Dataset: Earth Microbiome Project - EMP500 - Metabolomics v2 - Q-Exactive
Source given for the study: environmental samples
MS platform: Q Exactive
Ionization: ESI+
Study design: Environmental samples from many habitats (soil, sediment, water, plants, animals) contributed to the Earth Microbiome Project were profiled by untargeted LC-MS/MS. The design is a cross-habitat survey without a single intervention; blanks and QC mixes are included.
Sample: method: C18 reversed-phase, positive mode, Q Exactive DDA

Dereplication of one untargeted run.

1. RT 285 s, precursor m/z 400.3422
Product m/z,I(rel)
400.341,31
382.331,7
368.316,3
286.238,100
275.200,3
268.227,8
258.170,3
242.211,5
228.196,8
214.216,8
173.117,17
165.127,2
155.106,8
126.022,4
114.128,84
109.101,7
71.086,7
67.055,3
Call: The ion is C23H46NO4+. (p = 0.96).
Assigned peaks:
  m/z 400.341 precursor
  m/z 382.331 C23H44NO3+ (loss of H2O)
  m/z 286.238 C16H32NO3+
  m/z 268.227 C16H30NO2+
  m/z 242.211 C14H28NO2+
  m/z 228.196 C13H26NO2+
  m/z 214.216 C13H28NO+
  m/z 173.117 C9H17O3+
  m/z 155.106 C9H15O2+
  m/z 114.128 C7H16N+
  m/z 109.101 C8H13+
  m/z 71.086 C5H11+

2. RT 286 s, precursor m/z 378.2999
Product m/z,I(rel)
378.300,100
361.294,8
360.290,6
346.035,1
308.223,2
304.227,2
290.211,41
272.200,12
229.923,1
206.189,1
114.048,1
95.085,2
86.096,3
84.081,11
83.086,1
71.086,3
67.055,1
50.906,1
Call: The ion is C23H40NO3+. (p = 0.98).
Assigned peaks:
  m/z 378.300 precursor
  m/z 360.290 C23H38NO2+ (loss of H2O)
  m/z 308.223 C18H30NO3+ (loss of C5H10)
  m/z 304.227 C19H30NO2+ (loss of C4H10O)
  m/z 290.211 C18H28NO2+ (loss of C5H12O)
  m/z 86.096 C5H12N+
  m/z 84.081 C5H10N+
  m/z 71.086 C5H11+

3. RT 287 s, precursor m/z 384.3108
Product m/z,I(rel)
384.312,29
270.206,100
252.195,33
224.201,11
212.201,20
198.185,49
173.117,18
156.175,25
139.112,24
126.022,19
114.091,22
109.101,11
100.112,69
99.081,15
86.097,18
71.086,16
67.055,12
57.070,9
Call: The ion is C22H42NO4+. (p = 0.93).
Assigned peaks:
  m/z 384.312 precursor
  m/z 270.206 C15H28NO3+
  m/z 252.195 C15H26NO2+
  m/z 224.201 C14H26NO+
  m/z 212.201 C13H26NO+
  m/z 198.185 C12H24NO+
  m/z 173.117 C9H17O3+
  m/z 156.175 C10H22N+
  m/z 139.112 C9H15O+
  m/z 114.091 C6H12NO+
  m/z 109.101 C8H13+
  m/z 100.112 C6H14N+
  m/z 99.081 C6H11O+
  m/z 86.097 C5H12N+
  m/z 71.086 C5H11+
  m/z 67.055 C5H7+
  m/z 57.070 C4H9+

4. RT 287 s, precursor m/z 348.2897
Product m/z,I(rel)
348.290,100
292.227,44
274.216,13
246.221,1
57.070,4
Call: The ion is C22H38NO2+. (p = 1.00).
Assigned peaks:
  m/z 348.290 precursor
  m/z 292.227 C18H30NO2+ (loss of C4H8)
  m/z 274.216 C18H28NO+ (loss of C4H10O)
  m/z 57.070 C4H9+

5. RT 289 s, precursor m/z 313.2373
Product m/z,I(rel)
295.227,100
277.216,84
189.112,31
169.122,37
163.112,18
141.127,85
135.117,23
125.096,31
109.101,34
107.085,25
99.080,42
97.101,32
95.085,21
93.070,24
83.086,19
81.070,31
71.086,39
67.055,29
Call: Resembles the [M+H]+ spectrum of FA 18:2;O (m/z 297.2424); the precursor differs by +O. So [M+H]+ of C18H32O4. The link is tentative.
Assigned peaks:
  m/z 295.227 C18H31O3+ (loss of H2O)
  m/z 277.216 C18H29O2+ (loss of 2 H2O)
  m/z 169.122 C10H17O2+
  m/z 163.112 C11H15O+
  m/z 135.117 C10H15+
  m/z 125.096 C8H13O+
  m/z 109.101 C8H13+
  m/z 107.085 C8H11+
  m/z 99.080 C6H11O+
  m/z 97.101 C7H13+
  m/z 95.085 C7H11+
  m/z 93.070 C7H9+
  m/z 83.086 C6H11+
  m/z 81.070 C6H9+
  m/z 71.086 C5H11+
  m/z 67.055 C5H7+

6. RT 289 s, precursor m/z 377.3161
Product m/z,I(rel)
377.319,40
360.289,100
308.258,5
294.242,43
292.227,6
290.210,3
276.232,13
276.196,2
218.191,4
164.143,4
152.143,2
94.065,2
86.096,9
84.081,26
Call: The ion is C23H41N2O2+. (p = 0.99).
Assigned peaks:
  m/z 377.319 precursor
  m/z 360.289 C23H38NO2+ (loss of NH3)
  m/z 308.258 C19H34NO2+ (loss of C4H7N)
  m/z 294.242 C18H32NO2+ (loss of C5H9N)
  m/z 292.227 C18H30NO2+ (loss of C5H11N)
  m/z 276.232 C18H30NO+
  m/z 218.191 C15H24N+
  m/z 164.143 C11H18N+
  m/z 86.096 C5H12N+
  m/z 84.081 C5H10N+

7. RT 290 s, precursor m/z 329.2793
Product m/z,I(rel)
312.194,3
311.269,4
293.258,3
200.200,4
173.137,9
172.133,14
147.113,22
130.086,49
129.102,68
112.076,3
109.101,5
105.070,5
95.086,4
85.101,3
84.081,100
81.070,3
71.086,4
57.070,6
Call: Ion C18H37N2O3+, likely [M+H]+ of C18H36N2O3; structure open. Likely class: Carboxylic acids and derivatives. (p = 0.80).
Structure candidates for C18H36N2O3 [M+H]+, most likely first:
  Lys-C12:0, CCCCCCCCCCCC(=O)NC(CCCCN)C(=O)O 0.28
  Lauroyl Lysine, CCCCCCCCCCCC(=O)NCCCCC(N)C(=O)O 0.05
  not listed 0.67
Assigned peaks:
  m/z 311.269 C18H35N2O2+ (loss of H2O)
  m/z 172.133 C9H18NO2+
  m/z 147.113 C6H15N2O2+
  m/z 130.086 C6H12NO2+
  m/z 129.102 C6H13N2O+
  m/z 109.101 C8H13+
  m/z 105.070 C8H9+
  m/z 95.086 C7H11+
  m/z 84.081 C5H10N+
  m/z 57.070 C4H9+

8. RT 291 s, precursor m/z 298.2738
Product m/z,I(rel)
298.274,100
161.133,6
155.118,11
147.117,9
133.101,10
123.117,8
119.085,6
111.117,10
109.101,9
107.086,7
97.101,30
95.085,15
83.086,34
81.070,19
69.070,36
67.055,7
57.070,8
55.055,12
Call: The ion is C18H36NO2+. (p = 1.00).
Assigned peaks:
  m/z 298.274 precursor
  m/z 161.133 C12H17+
  m/z 147.117 C11H15+
  m/z 133.101 C10H13+
  m/z 123.117 C9H15+
  m/z 119.085 C9H11+
  m/z 111.117 C8H15+
  m/z 109.101 C8H13+
  m/z 107.086 C8H11+
  m/z 97.101 C7H13+
  m/z 95.085 C7H11+
  m/z 83.086 C6H11+
  m/z 81.070 C6H9+
  m/z 69.070 C5H9+
  m/z 67.055 C5H7+
  m/z 57.070 C4H9+
  m/z 55.055 C4H7+

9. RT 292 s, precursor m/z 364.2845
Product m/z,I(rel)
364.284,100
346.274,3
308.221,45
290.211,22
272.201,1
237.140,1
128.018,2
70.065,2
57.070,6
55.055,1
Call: Ion C22H38NO3+, likely [M+H]+ of C22H37NO3; structure open. (p = 0.78).
Assigned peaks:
  m/z 364.284 precursor
  m/z 346.274 C22H36NO2+ (loss of H2O)
  m/z 308.221 C18H30NO3+ (loss of C4H8)
  m/z 290.211 C18H28NO2+ (loss of C4H10O)
  m/z 57.070 C4H9+

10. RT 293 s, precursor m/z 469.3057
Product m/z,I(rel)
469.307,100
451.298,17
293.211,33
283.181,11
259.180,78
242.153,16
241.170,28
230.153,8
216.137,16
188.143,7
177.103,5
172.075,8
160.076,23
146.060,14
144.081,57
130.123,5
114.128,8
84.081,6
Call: Ion C28H41N2O4+, likely [M+H]+ of C28H40N2O4; structure open. (p = 0.78).
Assigned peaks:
  m/z 469.307 precursor
  m/z 293.211 C18H29O3+
  m/z 283.181 C18H23N2O+
  m/z 259.180 C16H23N2O+
  m/z 242.153 C16H20NO+
  m/z 241.170 C16H21N2+
  m/z 230.153 C15H20NO+
  m/z 216.137 C14H18NO+
  m/z 188.143 C13H18N+
  m/z 177.103 C10H13N2O+
  m/z 172.075 C11H10NO+
  m/z 160.076 C10H10NO+
  m/z 146.060 C9H8NO+
  m/z 144.081 C10H10N+
  m/z 130.123 C7H16NO+
  m/z 114.128 C7H16N+
  m/z 84.081 C5H10N+

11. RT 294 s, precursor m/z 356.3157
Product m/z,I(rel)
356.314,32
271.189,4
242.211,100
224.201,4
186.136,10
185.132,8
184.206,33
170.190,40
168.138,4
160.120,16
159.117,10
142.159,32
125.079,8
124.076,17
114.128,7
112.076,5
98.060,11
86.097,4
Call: Ion C21H42NO3+, likely [M+H]+ of C21H41NO3; structure open. (p = 0.82).
Assigned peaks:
  m/z 356.314 precursor
  m/z 242.211 C14H28NO2+
  m/z 224.201 C14H26NO+
  m/z 185.132 C14H17+
  m/z 184.206 C12H26N+
  m/z 170.190 C11H24N+
  m/z 168.138 C10H18NO+
  m/z 159.117 C12H15+
  m/z 142.159 C9H20N+
  m/z 124.076 C7H10NO+
  m/z 114.128 C7H16N+
  m/z 112.076 C6H10NO+
  m/z 98.060 C5H8NO+
  m/z 86.097 C5H12N+

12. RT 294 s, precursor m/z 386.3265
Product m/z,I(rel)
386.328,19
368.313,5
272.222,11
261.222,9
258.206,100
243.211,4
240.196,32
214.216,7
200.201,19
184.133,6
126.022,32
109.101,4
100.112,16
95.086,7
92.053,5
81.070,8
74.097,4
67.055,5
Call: The ion is C22H44NO4+. (p = 0.94).
Assigned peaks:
  m/z 386.328 precursor
  m/z 272.222 C15H30NO3+
  m/z 258.206 C14H28NO3+
  m/z 240.196 C14H26NO2+
  m/z 214.216 C13H28NO+
  m/z 200.201 C12H26NO+
  m/z 184.133 C10H18NO2+
  m/z 109.101 C8H13+
  m/z 100.112 C6H14N+
  m/z 95.086 C7H11+
  m/z 81.070 C6H9+
  m/z 74.097 C4H12N+
  m/z 67.055 C5H7+
